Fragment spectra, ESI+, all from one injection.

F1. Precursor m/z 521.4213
57.070 26 C4H9+
69.070 30 C5H9+
83.086 38 C6H11+
95.086 27 C7H11+
97.101 36 C7H13+
101.060 62 C5H9O2+
111.044 100 C6H7O2+
129.054 43 C6H9O3+
391.356 61 C26H47O2+
457.403 24 C31H53O2+ (CH2O2 + H2O lost)
467.387 39 C32H51O2+ (3 H2O lost)
485.398 36 C32H53O3+ (2 H2O lost)
503.409 91 C32H55O4+ (H2O lost)
521.419 44 precursor
Assignment: The ion is best explained as C32H57O5+.

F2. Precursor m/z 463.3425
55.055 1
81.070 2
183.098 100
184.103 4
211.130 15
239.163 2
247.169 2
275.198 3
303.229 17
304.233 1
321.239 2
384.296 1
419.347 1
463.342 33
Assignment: Unknown.

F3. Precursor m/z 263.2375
43.054 27 C3H7+
55.055 25 C4H7+
57.070 38 C4H9+
67.054 94 C5H7+
69.070 39 C5H9+
81.070 100 C6H9+
91.054 37 C7H7+
93.069 37 C7H9+
95.085 79 C7H11+
109.101 77 C8H13+
119.086 45 C9H11+
121.101 42 C9H13+
147.116 25 C11H15+
245.226 25 C18H29+ (H2O lost)
Assignment: Composition C18H31O+; not identified further. Class: Fatty Acyls. (p = 1.00).

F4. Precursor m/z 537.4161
81.070 44 C6H9+
95.085 38 C7H11+
113.060 35 C6H9O2+
223.167 40
239.163 36 C14H23O3+
279.231 77 C18H31O2+
355.261 33
390.344 51
485.400 41
501.393 100 C32H53O4+ (2 H2O lost)
502.395 60
503.406 34
519.402 89 C32H55O5+ (H2O lost)
537.412 88 precursor
Assignment: Ion formula probably C32H57O6+. (p = 0.77).

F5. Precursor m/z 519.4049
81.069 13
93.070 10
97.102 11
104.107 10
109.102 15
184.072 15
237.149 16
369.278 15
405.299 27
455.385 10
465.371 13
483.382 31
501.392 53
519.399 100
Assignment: Unknown.

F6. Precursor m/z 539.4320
57.070 18 C4H9+
69.070 19 C5H9+
81.070 20 C6H9+
83.086 34 C6H11+
95.086 17 C7H11+
97.101 35 C7H13+
111.044 36 C6H7O2+
129.054 27 C6H9O3+
223.170 22 C14H23O2+
391.356 100 C26H47O2+
467.387 27 C32H51O2+ (H8O4 lost)
485.397 37 C32H53O3+ (3 H2O lost)
503.408 69 C32H55O4+ (2 H2O lost)
521.418 41 C32H57O5+ (H2O lost)
Assignment: C32H59O6+; most likely C32H58O6 as [M+H]+. No structure assigned. (p = 0.82).

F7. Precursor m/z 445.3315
57.070 4 C4H9+
79.053 3
83.085 3 C6H11+
93.069 4 C7H9+
95.084 4
187.145 3
345.280 3 C23H37O2+
367.300 3 C26H39O+ (C2H6O3 lost)
385.308 4 C26H41O2+ (C2H4O2 lost)
391.299 6 C28H39O+ (3 H2O lost)
399.325 4 C27H43O2+ (CH2O2 lost)
409.311 12 C28H41O2+ (2 H2O lost)
427.322 6
445.328 100 precursor
Assignment: Composition C28H45O4+; not identified further. (p = 0.94).

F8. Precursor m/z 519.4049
71.049 7 C4H7O+
83.086 8 C6H11+
97.101 7 C7H13+
99.044 23 C5H7O2+
235.169 9 C15H23O2+
403.356 24 C27H47O2+
405.300 10 C25H41O4+
447.361 12 C32H47O+ (H8O4 lost)
455.387 7 C31H51O2+ (CH2O2 + H2O lost)
465.372 39 C32H49O2+ (3 H2O lost)
483.383 13 C32H51O3+ (2 H2O lost)
501.393 100 C32H53O4+ (H2O lost)
502.396 14
519.402 22 precursor
Assignment: Composition C32H55O5+; not identified further. (p = 0.96).

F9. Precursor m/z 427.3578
57.070 9 C4H9+
69.070 30 C5H9+
81.070 7 C6H9+
83.086 9 C6H11+
95.085 5 C7H11+
97.101 11 C7H13+
111.117 7 C8H15+
149.095 8 C10H13O+
165.091 100 C10H13O2+
191.106 8 C12H15O2+
203.106 6 C13H15O2+
205.122 11 C13H17O2+
231.135 4
427.356 11 precursor
Assignment: Composition C29H47O2+; not identified further. (p = 0.99).

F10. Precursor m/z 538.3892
60.081 3
86.097 7 C5H12N+
104.107 97 C5H14NO+
105.110 2
124.999 2
166.063 1
184.073 98 C5H15NO4P+
185.076 2
258.110 2
355.320 2
520.375 15 C27H55NO6P+ (H2O lost)
521.380 2
538.387 100 precursor
Assignment: Level 3: LPC 19:0 | C27H56NO7P | [M+H]+.

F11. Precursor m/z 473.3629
81.070 11 C6H9+
95.085 7 C7H11+
123.117 6 C9H15+
159.118 7
201.164 7 C15H21+
269.188 5
329.247 6 C22H33O2+
343.264 8 C23H35O2+
395.330 8 C28H43O+ (C2H6O3 lost)
413.340 22 C28H45O2+ (C2H4O2 lost)
427.356 13 C29H47O2+ (CH2O2 lost)
437.341 32 C30H45O2+ (2 H2O lost)
455.351 26 C30H47O3+ (H2O lost)
473.360 100 precursor
Assignment: Composition C30H49O4+; not identified further. (p = 0.99).

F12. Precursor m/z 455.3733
57.070 22 C4H9+
69.070 13 C5H9+
71.086 26 C5H11+
83.085 23 C6H11+
95.085 19 C7H11+
97.101 28 C7H13+
111.116 15 C8H15+
245.226 21 C18H29+
263.237 35 C18H31O+
377.340 100 C25H45O2+ (C2H6O3 lost)
383.331 14 C27H43O+ (H8O4 lost)
395.350 49 C25H47O3+ (C2H4O2 lost)
401.340 85 C27H45O2+ (3 H2O lost)
419.351 24 C27H47O3+ (2 H2O lost)
Assignment: C27H51O5+; most likely C27H50O5 as [M+H]+. No structure assigned. (p = 0.71).

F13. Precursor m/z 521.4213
69.070 17 C5H9+
83.087 20
95.085 28 C7H11+
97.101 23 C7H13+
101.059 48 C5H9O2+
109.101 20 C8H13+
111.044 100 C6H7O2+
129.054 44 C6H9O3+
184.073 21 C9H12O4+•
391.357 20 C26H47O2+
467.384 22
485.400 33 C32H53O3+ (2 H2O lost)
503.407 41 C32H55O4+ (H2O lost)
521.417 46 precursor
Assignment: Ion formula probably C32H57O5+. This ion alone may not settle the call. (p = 0.81).

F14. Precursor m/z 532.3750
86.096 12 C5H12N+
104.107 76 C5H14NO+
105.110 1
146.981 2 C2H5NaO4P+
253.140 4
254.143 3
473.300 100 C23H47NaO6P+ (C3H9N lost)
474.303 10
532.373 55 precursor
Assignment: LPC O-18:0, C26H56NO6P, [M+Na]+ (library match).

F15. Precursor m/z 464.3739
93.070 40 C7H9+
95.085 32 C7H11+
107.085 33 C8H11+
121.101 32 C9H13+
135.081 35 C9H11O+
149.096 35 C10H13O+
163.148 75 C12H19+
177.090 31 C11H13O2+
187.147 36 C14H19+
205.159 80 C14H21O+
223.169 100 C14H23O2+
411.325 52 C28H43O2+ (2 H2O + NH3 lost)
429.335 28 C28H45O3+ (H2O + NH3 lost)
446.371 32
Assignment: Ion formula probably C28H50NO4+. (p = 0.89).

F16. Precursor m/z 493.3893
57.070 49 C4H9+
67.055 54 C5H7+
69.070 32 C5H9+
81.069 49 C6H9+
83.085 47 C6H11+
95.085 65 C7H11+
97.101 34 C7H13+
121.100 32 C9H13+
123.116 60 C9H15+
279.231 34 C18H31O2+
429.370 43
439.355 100 C30H47O2+ (3 H2O lost)
457.368 98 C30H49O3+ (2 H2O lost)
475.376 93 C30H51O4+ (H2O lost)
Assignment: Composition C30H53O5+; not identified further. (p = 0.97).

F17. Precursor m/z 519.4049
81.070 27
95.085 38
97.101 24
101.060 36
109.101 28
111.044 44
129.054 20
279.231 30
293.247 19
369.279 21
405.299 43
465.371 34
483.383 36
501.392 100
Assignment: Unassigned.

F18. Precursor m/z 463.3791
57.070 41 C4H9+
83.086 19 C6H11+
97.101 22 C7H13+
109.101 21 C8H13+
139.075 29 C8H11O2+
163.147 23 C12H19+
177.091 100 C11H13O2+
205.159 22 C14H21O+
223.169 26 C14H23O2+
403.357 21 C27H47O2+ (C2H4O2 lost)
417.371 30 C28H49O2+ (CH2O2 lost)
427.356 22 C29H47O2+ (2 H2O lost)
445.367 63 C29H49O3+ (H2O lost)
463.374 32 precursor
Assignment: Composition C29H51O4+; not identified further. (p = 0.99).

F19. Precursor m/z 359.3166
43.055 15
57.070 100 C4H9+
67.055 12 C5H7+
69.070 10 C5H9+
71.086 65 C5H11+
81.070 25 C6H9+
83.086 18 C6H11+
85.101 41 C6H13+
95.085 41 C7H11+
97.101 20 C7H13+
109.101 21 C8H13+
111.116 7 C8H15+
123.116 10 C9H15+
341.304 17 C21H41O3+ (H2O lost)
Assignment: MG 18:0, C21H42O4, [M+H]+ (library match). Belongs to monoacylglycerol.

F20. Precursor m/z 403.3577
57.070 32 C4H9+
69.070 38 C5H9+
71.086 23 C5H11+
81.070 34 C6H9+
83.085 27 C6H11+
85.102 28 C6H13+
95.086 44 C7H11+
97.101 46 C7H13+
107.086 25 C8H11+
109.100 26 C8H13+
123.117 27 C9H15+
175.147 23
305.247 24 C20H33O2+ (C7H14 lost)
403.355 100 precursor
Assignment: Composition C27H47O2+; not identified further. (p = 1.00).

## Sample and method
Species: Homo sapiens
Instrument: 6545 Q-TOF LC/MS
Study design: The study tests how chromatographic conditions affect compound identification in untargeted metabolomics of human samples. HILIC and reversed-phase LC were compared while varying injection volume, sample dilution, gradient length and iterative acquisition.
Run details: dose: 40 uL injection
Study: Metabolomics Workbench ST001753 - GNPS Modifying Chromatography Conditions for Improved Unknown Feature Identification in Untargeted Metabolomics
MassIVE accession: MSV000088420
